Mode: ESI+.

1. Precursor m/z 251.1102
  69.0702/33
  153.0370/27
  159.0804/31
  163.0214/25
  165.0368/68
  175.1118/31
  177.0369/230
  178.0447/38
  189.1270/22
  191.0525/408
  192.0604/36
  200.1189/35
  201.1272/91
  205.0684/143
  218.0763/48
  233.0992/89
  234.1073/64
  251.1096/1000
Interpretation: The ion is C14H19O2S+. Confidence 0.98. Retention time: 4.0 min.
Peak assignments: 69.0702 = C5H9+ | 153.0370 = C8H9OS+ | 159.0804 = C11H11O+ | 163.0214 = C9H7OS+ | 165.0368 = C9H9OS+ | 175.1118 = C12H15O+ | 177.0369 = C10H9OS+ | 189.1270 = C13H17O+ | 191.0525 = C11H11OS+ | 201.1272 = C14H17O+ | 205.0684 = C12H13OS+ | 218.0763 = C13H14OS+• | 233.0992 = C14H17OS+ | 234.1073 = C14H18OS+• | 251.1096 = precursor

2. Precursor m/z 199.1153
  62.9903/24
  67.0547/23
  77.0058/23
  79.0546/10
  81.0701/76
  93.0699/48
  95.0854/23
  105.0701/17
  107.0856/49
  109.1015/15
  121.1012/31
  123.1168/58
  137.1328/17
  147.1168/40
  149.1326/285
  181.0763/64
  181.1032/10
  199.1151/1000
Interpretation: The ion is C11H19OS+. Confidence 0.99. Retention time: 4.0 min.
Peak assignments: 62.9903 = CH3OS+ | 67.0547 = C5H7+ | 77.0058 = C2H5OS+ | 81.0701 = C6H9+ | 93.0699 = C7H9+ | 95.0854 = C7H11+ | 105.0701 = C8H9+ | 107.0856 = C8H11+ | 109.1015 = C8H13+ | 121.1012 = C9H13+ | 123.1168 = C9H15+ | 137.1328 = C10H17+ | 147.1168 = C11H15+ | 149.1326 = C11H17+ | 199.1151 = precursor

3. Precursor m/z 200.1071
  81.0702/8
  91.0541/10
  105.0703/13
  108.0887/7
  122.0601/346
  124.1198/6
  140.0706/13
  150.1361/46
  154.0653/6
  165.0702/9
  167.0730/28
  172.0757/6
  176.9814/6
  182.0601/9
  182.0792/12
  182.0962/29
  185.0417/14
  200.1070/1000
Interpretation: Ion C13H14NO+, likely [M+H]+ of C13H13NO; structure open. Confidence 0.94. Retention time: 4.0 min.
Peak assignments: 122.0601 = C7H8NO+ | 182.0962 = C13H12N+ | 200.1070 = precursor

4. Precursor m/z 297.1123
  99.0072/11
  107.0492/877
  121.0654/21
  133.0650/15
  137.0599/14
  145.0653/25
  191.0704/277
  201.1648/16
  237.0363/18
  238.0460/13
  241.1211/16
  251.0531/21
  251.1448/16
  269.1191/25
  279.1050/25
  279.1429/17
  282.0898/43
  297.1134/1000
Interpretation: Ion C18H17O4+, likely [M+H]+ of C18H16O4; structure open. Confidence 0.97. Retention time: 4.0 min.
Peak assignments: 107.0492 = C7H7O+ | 191.0704 = C11H11O3+ | 297.1134 = precursor

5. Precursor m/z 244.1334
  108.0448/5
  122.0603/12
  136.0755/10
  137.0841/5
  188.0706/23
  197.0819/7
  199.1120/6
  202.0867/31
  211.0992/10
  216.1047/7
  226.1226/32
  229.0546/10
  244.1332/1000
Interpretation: Ion C15H18NO2+, likely [M+H]+ of C15H17NO2; structure open. Confidence 0.77. Retention time: 4.1 min.
Candidates for C15H17NO2 [M+H]+, with the chance of each: Lemobiline, CC1c2c(n(C)c3ccccc3c2=O)OC1(C)C 31% | CCc1cc2c(c3c1C(=O)C(=O)N3)C(C)CC2C 9% | Sterostrein O, CC1(C)CC2=C(C1)C(C)(O)c1ccncc1C2=O 9% | CC=C1C2C=C(C)CC1(O)c1ccc(=O)[nH]c1C2 8% | Cc1cc2c3c(c1)C(C)CC(C)(C)N3C(=O)C2=O 6% | not listed 37%
Peak assignments: 108.0448 = C6H6NO+ | 122.0603 = C7H8NO+ | 136.0755 = C8H10NO+ | 137.0841 = C8H11NO+• | 188.0706 = C11H10NO2+ | 199.1120 = C14H15O+ | 202.0867 = C12H12NO2+ | 211.0992 = C14H13NO+• | 226.1226 = C15H16NO+ | 244.1332 = precursor

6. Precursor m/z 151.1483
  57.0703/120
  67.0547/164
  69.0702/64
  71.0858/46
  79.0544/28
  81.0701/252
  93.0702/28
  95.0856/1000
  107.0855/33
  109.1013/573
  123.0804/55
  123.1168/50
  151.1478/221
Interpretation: The ion is C11H19+. Confidence 1.00. Retention time: 4.1 min.
Peak assignments: 57.0703 = C4H9+ | 67.0547 = C5H7+ | 69.0702 = C5H9+ | 71.0858 = C5H11+ | 81.0701 = C6H9+ | 95.0856 = C7H11+ | 109.1013 = C8H13+ | 123.1168 = C9H15+ | 151.1478 = precursor

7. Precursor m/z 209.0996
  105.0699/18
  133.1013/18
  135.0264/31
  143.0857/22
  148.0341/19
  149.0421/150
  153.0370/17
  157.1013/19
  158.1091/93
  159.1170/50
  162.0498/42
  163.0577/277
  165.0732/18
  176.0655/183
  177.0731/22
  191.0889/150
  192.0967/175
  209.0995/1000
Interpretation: The ion is C12H17OS+. Confidence 0.99. Retention time: 4.1 min.
Peak assignments: 105.0699 = C8H9+ | 133.1013 = C10H13+ | 135.0264 = C8H7S+ | 143.0857 = C11H11+ | 149.0421 = C9H9S+ | 153.0370 = C8H9OS+ | 157.1013 = C12H13+ | 158.1091 = C12H14+• | 159.1170 = C12H15+ | 162.0498 = C10H10S+• | 163.0577 = C10H11S+ | 165.0732 = C10H13S+ | 176.0655 = C11H12S+• | 177.0731 = C11H13S+ | 191.0889 = C12H15S+ | 192.0967 = C12H16S+• | 209.0995 = precursor

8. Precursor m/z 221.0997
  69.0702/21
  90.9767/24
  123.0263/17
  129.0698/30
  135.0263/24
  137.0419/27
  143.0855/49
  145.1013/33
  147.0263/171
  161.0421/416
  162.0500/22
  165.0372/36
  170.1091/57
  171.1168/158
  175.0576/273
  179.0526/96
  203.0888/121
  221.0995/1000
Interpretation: The ion is C13H17OS+. Confidence 1.00. Retention time: 4.2 min.
Peak assignments: 69.0702 = C5H9+ | 123.0263 = C7H7S+ | 129.0698 = C10H9+ | 135.0263 = C8H7S+ | 137.0419 = C8H9S+ | 143.0855 = C11H11+ | 145.1013 = C11H13+ | 147.0263 = C9H7S+ | 161.0421 = C10H9S+ | 165.0372 = C9H9OS+ | 170.1091 = C13H14+• | 171.1168 = C13H15+ | 175.0576 = C11H11S+ | 179.0526 = C10H11OS+ | 203.0888 = C13H15S+ | 221.0995 = precursor

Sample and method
Source given for the study: environmental samples
Instrument: Q Exactive
Preparation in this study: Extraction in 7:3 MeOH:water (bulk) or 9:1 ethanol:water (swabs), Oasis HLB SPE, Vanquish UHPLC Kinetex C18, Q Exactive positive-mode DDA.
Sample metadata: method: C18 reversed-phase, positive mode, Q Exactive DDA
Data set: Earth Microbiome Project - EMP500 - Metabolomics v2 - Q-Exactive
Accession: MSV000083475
